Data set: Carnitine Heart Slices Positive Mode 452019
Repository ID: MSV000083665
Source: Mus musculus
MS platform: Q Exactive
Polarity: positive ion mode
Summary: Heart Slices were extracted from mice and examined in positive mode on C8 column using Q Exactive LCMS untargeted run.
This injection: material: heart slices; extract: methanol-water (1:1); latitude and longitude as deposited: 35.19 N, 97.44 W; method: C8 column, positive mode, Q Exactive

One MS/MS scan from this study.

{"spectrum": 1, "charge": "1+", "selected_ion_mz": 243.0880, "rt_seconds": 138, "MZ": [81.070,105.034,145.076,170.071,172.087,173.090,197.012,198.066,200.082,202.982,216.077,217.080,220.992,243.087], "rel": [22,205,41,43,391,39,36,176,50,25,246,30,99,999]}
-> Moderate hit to lumichrome, n1c2cc(C)c(C)cc2nc2c(=O)[nH]c(=O)[nH]c12; C12H10N4O2 as [M+H]+. The formula is firmer than the structure. (Pteridines and derivatives).
Fragment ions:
243.087 = C12H11N4O2+ precursor
216.077 = C11H10N3O2+
200.082 = C11H10N3O+
198.066 = C11H8N3O+
172.087 = C10H10N3+
170.071 = C10H8N3+
145.076 = C9H9N2+
